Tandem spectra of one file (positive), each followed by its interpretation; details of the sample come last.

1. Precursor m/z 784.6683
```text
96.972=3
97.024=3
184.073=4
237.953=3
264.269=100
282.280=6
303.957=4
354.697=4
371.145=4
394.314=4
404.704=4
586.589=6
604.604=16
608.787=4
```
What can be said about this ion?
Level 3: HexCer 18:1;O2/22:0 | C46H89NO8 | [M+H]+.
Peaks:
- 604.604 C40H78NO2+
- 282.280 C18H36NO+
- 264.269 C18H34N+

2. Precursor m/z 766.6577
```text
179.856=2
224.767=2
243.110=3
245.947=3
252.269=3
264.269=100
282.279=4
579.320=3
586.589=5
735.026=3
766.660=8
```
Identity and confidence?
C46H88NO7+; most likely C46H89NO8 as [M+H-H2O]+. No structure assigned.
Peaks:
- 766.660 precursor
- 264.269 C18H34N+

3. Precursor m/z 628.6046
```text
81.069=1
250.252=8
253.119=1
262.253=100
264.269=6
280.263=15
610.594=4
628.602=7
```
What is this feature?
Composition C42H78NO2+; not identified further.
Peaks:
- 628.602 precursor
- 610.594 C42H76NO+ (loss of H2O)
- 280.263 C18H34NO+
- 264.269 C18H34N+
- 262.253 C18H32N+
- 250.252 C17H32N+

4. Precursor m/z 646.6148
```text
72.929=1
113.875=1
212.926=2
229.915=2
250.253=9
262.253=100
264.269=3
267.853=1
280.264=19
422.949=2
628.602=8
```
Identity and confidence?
C42H80NO3+; most likely C42H79NO3 as [M+H]+. No structure assigned. Likely class: Fatty Acyls.
Peaks:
- 628.602 C42H78NO2+ (loss of H2O)
- 280.264 C18H34NO+
- 262.253 C18H32N+
- 250.253 C17H32N+

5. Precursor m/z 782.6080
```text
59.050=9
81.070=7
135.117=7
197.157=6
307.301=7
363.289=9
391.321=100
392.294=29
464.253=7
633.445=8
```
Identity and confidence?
Composition C45H85NO7P+; not identified further.
Peaks:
- 391.321 C25H43O3+
- 363.289 C23H39O3+
- 307.301 C21H39O+
- 135.117 C10H15+
- 81.070 C6H9+
- 59.050 C3H7O+

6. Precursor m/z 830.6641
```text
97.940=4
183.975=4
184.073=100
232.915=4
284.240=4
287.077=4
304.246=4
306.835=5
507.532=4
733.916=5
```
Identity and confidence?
Lipid: PC 39:1 (C47H92NO8P, [M+H]+). Only the total of carbons and double bonds is known.
Peaks:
- 184.073 C5H15NO4P+

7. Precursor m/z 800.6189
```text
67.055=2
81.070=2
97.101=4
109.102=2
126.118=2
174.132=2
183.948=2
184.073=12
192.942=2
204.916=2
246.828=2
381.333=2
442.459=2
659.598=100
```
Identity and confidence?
Composition C45H87NO8P+; not identified further.
Peaks:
- 659.598 C43H79O4+
- 184.073 C5H15NO4P+

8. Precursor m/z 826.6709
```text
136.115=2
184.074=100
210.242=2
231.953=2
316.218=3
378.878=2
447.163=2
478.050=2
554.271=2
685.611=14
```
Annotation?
[M+H]+ of PC O-40:3, C48H92NO7P (rule-based lipid annotation).
Peaks:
- 685.611 C45H81O4+
- 184.074 C5H15NO4P+

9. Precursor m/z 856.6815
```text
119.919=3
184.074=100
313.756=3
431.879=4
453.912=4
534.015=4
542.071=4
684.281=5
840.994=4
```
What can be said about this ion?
Composition C49H95NO8P+; not identified further. Likely class: Glycerophospholipids.
Peaks:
- 184.074 C5H15NO4P+

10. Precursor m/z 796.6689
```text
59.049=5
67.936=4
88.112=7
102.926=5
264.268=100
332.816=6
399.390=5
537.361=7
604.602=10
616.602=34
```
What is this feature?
HexCer 18:1;O2/23:1, C47H89NO8, [M+H]+; hexosylceramide by its class-specific fragments.
Peaks:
- 616.602 C41H78NO2+
- 604.602 C40H78NO2+
- 264.268 C18H34N+
- 88.112 C5H14N+
- 59.049 C3H7O+

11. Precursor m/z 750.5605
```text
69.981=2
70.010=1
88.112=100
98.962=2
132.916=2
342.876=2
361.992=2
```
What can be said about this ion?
No confident match or formula.

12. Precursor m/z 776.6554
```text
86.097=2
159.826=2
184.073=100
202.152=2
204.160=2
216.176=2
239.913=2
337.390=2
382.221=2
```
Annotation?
Lipid: PC O-36:0 (C44H90NO7P, [M+H]+). Only the total of carbons and double bonds is known.
Peaks:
- 184.073 C5H15NO4P+

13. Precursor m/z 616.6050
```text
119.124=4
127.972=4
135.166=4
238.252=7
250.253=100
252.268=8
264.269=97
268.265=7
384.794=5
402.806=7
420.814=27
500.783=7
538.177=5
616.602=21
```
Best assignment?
Lipid: Cer 41:2;O2 (C41H79NO3, [M+H-H2O]+).
Peaks:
- 616.602 precursor
- 268.265 C17H34NO+
- 264.269 C18H34N+
- 250.253 C17H32N+

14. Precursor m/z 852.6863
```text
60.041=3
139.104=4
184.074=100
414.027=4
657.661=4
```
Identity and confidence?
[M+H]+ of PC O-42:4, C50H94NO7P (rule-based lipid annotation).
Peaks:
- 184.074 C5H15NO4P+

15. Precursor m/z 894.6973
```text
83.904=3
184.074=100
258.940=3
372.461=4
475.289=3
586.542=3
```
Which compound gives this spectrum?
phosphatidylcholine; PC 44:4; C52H96NO8P; [M+H]+.
Peaks:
- 184.074 C5H15NO4P+

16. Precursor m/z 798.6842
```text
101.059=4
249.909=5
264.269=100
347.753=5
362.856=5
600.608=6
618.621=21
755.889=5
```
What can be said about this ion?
Head-group and chain ions give hexosylceramide: HexCer 18:1;O2/23:0, C47H91NO8, [M+H]+.
Peaks:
- 618.621 C41H80NO2+
- 600.608 C41H78NO+
- 264.269 C18H34N+

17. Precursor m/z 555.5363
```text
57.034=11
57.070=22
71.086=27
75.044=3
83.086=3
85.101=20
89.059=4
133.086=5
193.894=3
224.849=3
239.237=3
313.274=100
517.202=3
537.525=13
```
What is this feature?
Composition C35H71O4+; not identified further. Likely class: Glycerolipids.
Peaks:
- 537.525 C35H69O3+ (loss of H2O)
- 313.274 C19H37O3+
- 85.101 C6H13+
- 71.086 C5H11+
- 57.070 C4H9+
- 57.034 C3H5O+

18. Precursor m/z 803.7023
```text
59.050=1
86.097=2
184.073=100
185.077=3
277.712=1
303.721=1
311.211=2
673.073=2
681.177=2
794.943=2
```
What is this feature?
Lipid: SM 41:0;O2 (C46H95N2O6P, [M+H]+). Sum composition; the individual chains are not resolved.
Peaks:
- 184.073 C5H15NO4P+

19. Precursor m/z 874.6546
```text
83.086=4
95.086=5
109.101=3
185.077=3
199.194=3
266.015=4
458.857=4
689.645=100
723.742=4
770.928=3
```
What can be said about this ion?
phosphatidylserine; PS 42:1; C48H92NO10P; [M+H]+.
Peaks:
- 689.645 C45H85O4+
- 95.086 C7H11+

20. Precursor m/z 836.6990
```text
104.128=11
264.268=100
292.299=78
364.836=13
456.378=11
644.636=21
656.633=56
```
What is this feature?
[M+H]+ of HexCer 44:3;O2, C50H93NO8 (rule-based lipid annotation). Sum composition; the individual chains are not resolved.
Peaks:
- 644.636 C43H82NO2+
- 292.299 C20H38N+
- 264.268 C18H34N+

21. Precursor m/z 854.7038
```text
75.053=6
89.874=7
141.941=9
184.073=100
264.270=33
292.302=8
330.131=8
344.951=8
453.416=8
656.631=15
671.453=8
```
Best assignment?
Lipid: PC O-42:3 (C50H96NO7P, [M+H]+). Only the total of carbons and double bonds is known.
Peaks:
- 292.302 C20H38N+
- 264.270 C18H34N+
- 184.073 C5H15NO4P+

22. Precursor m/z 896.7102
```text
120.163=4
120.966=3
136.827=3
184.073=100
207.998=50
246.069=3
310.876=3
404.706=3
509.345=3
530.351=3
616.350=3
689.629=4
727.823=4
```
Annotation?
Level 3: PC 44:3 | C52H98NO8P | [M+H]+.
Peaks:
- 184.073 C5H15NO4P+

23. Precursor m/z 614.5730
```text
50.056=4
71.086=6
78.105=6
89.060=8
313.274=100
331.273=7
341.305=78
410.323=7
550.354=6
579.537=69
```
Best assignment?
Level 3: DG 16:0_18:0 | C37H72O5 | [M+NH4]+. Branching and the place of the chain on the backbone are not determined.
Peaks:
- 579.537 C37H71O4+ (loss of H2O + NH3)
- 341.305 C21H41O3+
- 313.274 C19H37O3+
- 71.086 C5H11+

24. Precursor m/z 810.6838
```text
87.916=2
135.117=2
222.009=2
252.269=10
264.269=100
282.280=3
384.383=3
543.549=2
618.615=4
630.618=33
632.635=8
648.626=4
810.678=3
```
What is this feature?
Fragments are those of a hexosylceramide. Mass fits HexCer 18:1;O2/24:1, C48H91NO8, as [M+H]+.
Peaks:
- 810.678 precursor
- 632.635 C42H82NO2+
- 630.618 C42H80NO2+
- 264.269 C18H34N+
- 252.269 C17H34N+

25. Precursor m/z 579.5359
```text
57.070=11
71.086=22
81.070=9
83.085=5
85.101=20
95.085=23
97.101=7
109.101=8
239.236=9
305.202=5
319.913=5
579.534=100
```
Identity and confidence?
Composition C37H71O4+; not identified further. Likely class: Glycerolipids.
Peaks:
- 579.534 precursor
- 239.236 C16H31O+
- 109.101 C8H13+
- 97.101 C7H13+
- 95.085 C7H11+
- 85.101 C6H13+
- 83.085 C6H11+
- 81.070 C6H9+
- 71.086 C5H11+
- 57.070 C4H9+

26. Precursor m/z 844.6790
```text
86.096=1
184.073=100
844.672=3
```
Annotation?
C48H95NO8P+; most likely C48H94NO8P as [M+H]+. No structure assigned. Likely class: Glycerophospholipids.
Peaks:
- 844.672 precursor
- 184.073 C5H15NO4P+

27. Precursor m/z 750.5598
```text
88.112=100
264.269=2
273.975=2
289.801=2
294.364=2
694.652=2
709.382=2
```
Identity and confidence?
No annotation.

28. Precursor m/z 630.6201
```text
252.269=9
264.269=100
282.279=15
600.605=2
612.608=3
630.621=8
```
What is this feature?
ceramide; Cer 18:1;O2/24:1; C42H81NO3; [M+H-H2O]+. Double-bond positions are not determined.
Peaks:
- 630.621 precursor
- 282.279 C18H36NO+
- 264.269 C18H34N+
- 252.269 C17H34N+

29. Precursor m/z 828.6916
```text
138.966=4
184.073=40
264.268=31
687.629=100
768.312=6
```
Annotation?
Unassigned.

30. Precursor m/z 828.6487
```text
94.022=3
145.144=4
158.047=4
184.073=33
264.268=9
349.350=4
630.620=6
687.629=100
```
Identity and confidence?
Composition C47H91NO8P+; not identified further. Likely class: Glycerophospholipids.
Peaks:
- 687.629 C45H83O4+
- 630.620 C42H80NO2+
- 264.268 C18H34N+
- 184.073 C5H15NO4P+

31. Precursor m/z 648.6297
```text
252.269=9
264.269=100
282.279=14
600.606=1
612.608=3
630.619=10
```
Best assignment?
Head-group and chain ions give ceramide: Cer 18:1;O2/24:1, C42H81NO3, [M+H]+. Double-bond positions are not determined.
Peaks:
- 630.619 C42H80NO2+ (loss of H2O)
- 282.279 C18H36NO+
- 264.269 C18H34N+
- 252.269 C17H34N+

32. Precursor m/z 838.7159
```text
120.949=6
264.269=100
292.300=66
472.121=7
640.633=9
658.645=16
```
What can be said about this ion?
Lipid: HexCer 44:2;O2 (C50H95NO8, [M+H]+). Sum composition; the individual chains are not resolved.
Peaks:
- 292.300 C20H38N+
- 264.269 C18H34N+

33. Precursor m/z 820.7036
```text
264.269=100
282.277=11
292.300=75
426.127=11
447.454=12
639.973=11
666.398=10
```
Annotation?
C50H94NO7+; most likely C50H95NO8 as [M+H-H2O]+. No structure assigned. Likely class: Sphingolipids.
Peaks:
- 292.300 C20H38N+
- 264.269 C18H34N+

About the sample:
Source: Homo sapiens
Instrument: Thermo Q Exactive Orbitrap
Preparation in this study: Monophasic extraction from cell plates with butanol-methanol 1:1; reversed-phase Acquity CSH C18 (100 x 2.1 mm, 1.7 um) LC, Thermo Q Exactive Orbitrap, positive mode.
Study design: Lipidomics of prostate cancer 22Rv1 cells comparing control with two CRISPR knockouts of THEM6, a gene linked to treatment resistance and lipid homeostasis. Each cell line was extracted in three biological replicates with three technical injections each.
Strain: 22Rv1
Extract: butanol-methanol 1:1
Genotype: wild type control
Material: prostate cancer cells
Study: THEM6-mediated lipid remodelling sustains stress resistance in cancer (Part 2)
